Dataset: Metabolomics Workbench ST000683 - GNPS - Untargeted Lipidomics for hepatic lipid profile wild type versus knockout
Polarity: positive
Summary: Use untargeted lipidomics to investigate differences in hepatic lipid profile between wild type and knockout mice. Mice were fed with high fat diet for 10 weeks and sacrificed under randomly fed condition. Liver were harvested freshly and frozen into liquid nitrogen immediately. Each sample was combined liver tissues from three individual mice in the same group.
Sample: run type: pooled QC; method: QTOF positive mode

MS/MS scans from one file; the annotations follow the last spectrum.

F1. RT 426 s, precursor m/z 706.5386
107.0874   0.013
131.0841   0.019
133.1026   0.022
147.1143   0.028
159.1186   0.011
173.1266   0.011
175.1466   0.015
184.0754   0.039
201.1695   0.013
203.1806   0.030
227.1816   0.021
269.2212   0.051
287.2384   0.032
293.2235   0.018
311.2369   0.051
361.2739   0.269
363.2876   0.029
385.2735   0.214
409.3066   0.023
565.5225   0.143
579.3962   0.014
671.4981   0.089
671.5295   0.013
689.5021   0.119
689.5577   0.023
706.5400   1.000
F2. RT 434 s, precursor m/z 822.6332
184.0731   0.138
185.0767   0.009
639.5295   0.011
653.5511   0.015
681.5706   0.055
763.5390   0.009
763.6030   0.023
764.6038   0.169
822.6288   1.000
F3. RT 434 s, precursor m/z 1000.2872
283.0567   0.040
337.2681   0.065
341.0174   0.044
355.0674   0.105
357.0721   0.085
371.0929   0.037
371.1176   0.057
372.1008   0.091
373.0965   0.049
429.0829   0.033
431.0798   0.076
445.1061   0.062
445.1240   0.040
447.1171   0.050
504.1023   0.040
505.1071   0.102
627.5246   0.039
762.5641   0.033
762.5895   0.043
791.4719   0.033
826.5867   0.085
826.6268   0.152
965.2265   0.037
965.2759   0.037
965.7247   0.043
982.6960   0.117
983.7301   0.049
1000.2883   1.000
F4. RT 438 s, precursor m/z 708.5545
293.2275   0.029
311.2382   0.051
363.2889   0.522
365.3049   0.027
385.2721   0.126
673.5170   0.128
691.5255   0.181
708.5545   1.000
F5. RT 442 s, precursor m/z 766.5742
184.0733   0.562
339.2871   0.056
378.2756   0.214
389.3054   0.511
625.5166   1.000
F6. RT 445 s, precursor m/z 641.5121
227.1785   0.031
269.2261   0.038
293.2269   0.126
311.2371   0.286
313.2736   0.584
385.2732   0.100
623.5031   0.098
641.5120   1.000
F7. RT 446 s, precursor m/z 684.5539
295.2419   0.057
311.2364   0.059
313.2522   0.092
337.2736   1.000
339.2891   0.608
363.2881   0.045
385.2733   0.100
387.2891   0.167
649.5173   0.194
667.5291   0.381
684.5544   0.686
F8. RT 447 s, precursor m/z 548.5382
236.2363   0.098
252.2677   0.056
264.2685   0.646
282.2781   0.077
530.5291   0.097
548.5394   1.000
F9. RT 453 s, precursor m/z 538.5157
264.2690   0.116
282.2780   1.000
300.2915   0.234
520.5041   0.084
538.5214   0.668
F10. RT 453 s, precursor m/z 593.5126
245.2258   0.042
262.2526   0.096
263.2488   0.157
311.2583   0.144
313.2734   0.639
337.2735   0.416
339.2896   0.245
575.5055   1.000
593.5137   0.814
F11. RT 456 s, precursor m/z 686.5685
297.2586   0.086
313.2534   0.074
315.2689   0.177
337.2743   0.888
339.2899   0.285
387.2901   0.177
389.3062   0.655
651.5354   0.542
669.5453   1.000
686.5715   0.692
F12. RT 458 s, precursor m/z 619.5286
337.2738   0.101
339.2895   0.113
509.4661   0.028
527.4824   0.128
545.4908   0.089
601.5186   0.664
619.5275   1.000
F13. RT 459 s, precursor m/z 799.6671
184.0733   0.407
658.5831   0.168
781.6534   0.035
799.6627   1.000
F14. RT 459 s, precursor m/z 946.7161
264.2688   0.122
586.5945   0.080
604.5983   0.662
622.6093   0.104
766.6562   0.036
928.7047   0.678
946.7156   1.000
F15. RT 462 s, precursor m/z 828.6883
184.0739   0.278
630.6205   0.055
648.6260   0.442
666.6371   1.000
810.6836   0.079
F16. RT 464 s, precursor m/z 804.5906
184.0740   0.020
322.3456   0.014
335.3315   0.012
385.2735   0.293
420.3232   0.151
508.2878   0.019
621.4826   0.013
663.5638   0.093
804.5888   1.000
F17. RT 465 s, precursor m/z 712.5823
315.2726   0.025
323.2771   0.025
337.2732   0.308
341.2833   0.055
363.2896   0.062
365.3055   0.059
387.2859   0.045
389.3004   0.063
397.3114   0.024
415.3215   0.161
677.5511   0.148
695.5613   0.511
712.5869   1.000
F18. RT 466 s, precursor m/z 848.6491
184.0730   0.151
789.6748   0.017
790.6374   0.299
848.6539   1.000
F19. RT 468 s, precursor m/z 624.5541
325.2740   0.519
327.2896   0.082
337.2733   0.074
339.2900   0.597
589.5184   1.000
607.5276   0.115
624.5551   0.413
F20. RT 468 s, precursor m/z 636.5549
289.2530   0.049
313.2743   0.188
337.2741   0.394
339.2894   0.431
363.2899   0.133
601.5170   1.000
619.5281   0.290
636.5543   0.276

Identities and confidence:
F1 (706.5386): Ion formula C45H72NO5+; adduct and structure open.
Fragment ions: 706.5400 C45H72NO5+ (precursor); 385.2735 C25H37O3+; 363.2876 C23H39O3+; 361.2739 C23H37O3+; 311.2369 C22H31O+; 287.2384 C20H31O+; 203.1806 C15H23+; 184.0754 C12H10NO+
F2 (822.6332): ether phosphatidylcholine; PC O-40:5; C48H88NO7P; [M+H]+.
Fragment ions: 822.6288 C48H89NO7P+ (precursor); 763.6030 C46H84O6P+; 639.5295 C35H76O7P+; 184.0731 C5H15NO4P+
F3 (1000.2872): No annotation.
F4 (708.5545): Ion C45H74NO5+, likely [M+NH4]+ of C45H70O5; structure open. Likely class: Glycerolipids.
Fragment ions: 708.5545 C45H74NO5+ (precursor); 673.5170 C45H69O4+; 385.2721 C25H37O3+; 365.3049 C23H41O3+; 363.2889 C23H39O3+; 311.2382 C22H31O+; 293.2275 C22H29+
F5 (766.5742): Level 3: PC O-36:5 | C44H80NO7P | [M+H]+.
Fragment ions: 389.3054 C25H41O3+; 378.2756 C19H41NO4P+; 184.0733 C5H15NO4P+
F6 (641.5121): Ion formula C41H69O5+; adduct and structure open. Estimated probability 1.00.
Fragment ions: 641.5120 C41H69O5+ (precursor); 623.5031 C41H67O4+; 385.2732 C25H37O3+; 313.2736 C19H37O3+; 311.2371 C22H31O+; 293.2269 C22H29+; 269.2261 C20H29+; 227.1785 C17H23+
F7 (684.5539): [M+NH4]+ of DG 40:7, C43H70O5 (rule-based lipid annotation). Sum composition; the individual chains are not resolved.
Fragment ions: 684.5544 C43H74NO5+ (precursor); 667.5291 C43H71O5+; 649.5173 C43H69O4+; 387.2891 C25H39O3+; 385.2733 C25H37O3+; 363.2881 C23H39O3+; 339.2891 C21H39O3+; 337.2736 C21H37O3+; 313.2522 C22H33O+; 311.2364 C22H31O+; 295.2419 C22H31+
F8 (548.5382): Ion formula C36H70NO2+; adduct and structure open. Estimated probability 1.00.
Fragment ions: 548.5394 C36H70NO2+ (precursor); 530.5291 C36H68NO+; 282.2781 C18H36NO+; 264.2685 C18H34N+; 252.2677 C17H34N+; 236.2363 C16H30N+
F9 (538.5157): Ion C34H68NO3+, likely [M+H]+ of C34H67NO3; structure open. Likely class: Fatty Acyls.
Fragment ions: 538.5214 C34H68NO3+ (precursor); 300.2915 C18H38NO2+; 282.2780 C18H36NO+; 264.2690 C18H34N+
Chance of each structure for C34H67NO3 [M+H]+: 2-(hexadecanoylamino)ethyl hexadecanoate, CCCCCCCCCCCCCCCC(=O)NCCOC(=O)CCCCCCCCCCCCCCC 0.50; CCCCCCCCCCCCCCCC(=O)NCCCCCCCCCCCCCCCCCC(=O)O (in silico) 0.03; not listed 0.47
F10 (593.5126): Ion formula C37H69O5+; adduct and structure open.
Fragment ions: 593.5137 C37H69O5+ (precursor); 575.5055 C37H67O4+; 339.2896 C21H39O3+; 337.2735 C21H37O3+; 313.2734 C19H37O3+; 311.2583 C19H35O3+; 245.2258 C18H29+
F11 (686.5685): Fragments are those of a diacylglycerol. Mass fits DG 18:2_22:4, C43H72O5, as [M+NH4]+. Chain lengths come from the fragments; sn-positions and double-bond positions are open.
Fragment ions: 686.5715 C43H76NO5+ (precursor); 669.5453 C43H73O5+; 651.5354 C43H71O4+; 389.3062 C25H41O3+; 387.2901 C25H39O3+; 339.2899 C21H39O3+; 337.2743 C21H37O3+; 315.2689 C22H35O+; 313.2534 C22H33O+; 297.2586 C22H33+
F12 (619.5286): Ion formula C39H71O5+; adduct and structure open.
Fragment ions: 619.5275 C39H71O5+ (precursor); 601.5186 C39H69O4+; 545.4908 C36H65O3+; 527.4824 C36H63O2+; 339.2895 C21H39O3+; 337.2738 C21H37O3+
F13 (799.6671): Lipid: SM 41:2;O2 (C46H91N2O6P, [M+H]+). Sum composition; the individual chains are not resolved.
Fragment ions: 799.6627 C46H92N2O6P+ (precursor); 184.0733 C5H15NO4P+
F14 (946.7161): Ion C52H100NO13+, likely [M+H]+ of C52H99NO13; structure open. Likely class: Sphingolipids. Estimated probability 1.00.
Fragment ions: 946.7156 C52H100NO13+ (precursor); 928.7047 C52H98NO12+; 766.6562 C46H88NO7+; 586.5945 C40H76NO+; 264.2688 C18H34N+
F15 (828.6883): Ion C48H94NO9+, likely [M+H]+ of C48H93NO9; structure open.
Fragment ions: 810.6836 C48H92NO8+; 666.6371 C42H84NO4+; 648.6260 C42H82NO3+; 630.6205 C42H80NO2+; 184.0739 C9H12O4+•
F16 (804.5906): Ion formula C47H83NO7P+; adduct and structure open. Likely class: Glycerophospholipids.
Fragment ions: 804.5888 C47H83NO7P+ (precursor); 621.4826 C34H70O7P+; 420.3232 C22H47NO4P+; 335.3315 C23H43O+; 322.3456 C22H44N+; 184.0740 C5H15NO4P+
F17 (712.5823): [M+NH4]+ of DG 18:2_24:5, C45H74O5 (rule-based lipid annotation).
Fragment ions: 712.5869 C45H78NO5+ (precursor); 695.5613 C45H75O5+; 677.5511 C45H73O4+; 415.3215 C27H43O3+; 397.3114 C27H41O2+; 365.3055 C23H41O3+; 363.2896 C23H39O3+; 341.2833 C24H37O+; 337.2732 C21H37O3+
F18 (848.6491): Level 3: PC O-42:6 | C50H90NO7P | [M+H]+. Only the total of carbons and double bonds is known.
Fragment ions: 848.6539 C50H91NO7P+ (precursor); 184.0730 C5H15NO4P+
F19 (624.5541): diacylglycerol; DG 17:1_18:1; C38H70O5; [M+NH4]+. Chain lengths come from the fragments; sn-positions and double-bond positions are open.
Fragment ions: 624.5551 C38H74NO5+ (precursor); 607.5276 C38H71O5+; 589.5184 C38H69O4+; 339.2900 C21H39O3+; 337.2733 C21H37O3+; 327.2896 C20H39O3+; 325.2740 C20H37O3+
F20 (636.5549): Level 3: DG 36:3 | C39H70O5 | [M+NH4]+. Sum composition; the individual chains are not resolved.
Fragment ions: 636.5543 C39H74NO5+ (precursor); 619.5281 C39H71O5+; 601.5170 C39H69O4+; 363.2899 C23H39O3+; 339.2894 C21H39O3+; 337.2741 C21H37O3+; 313.2743 C19H37O3+; 289.2530 C20H33O+
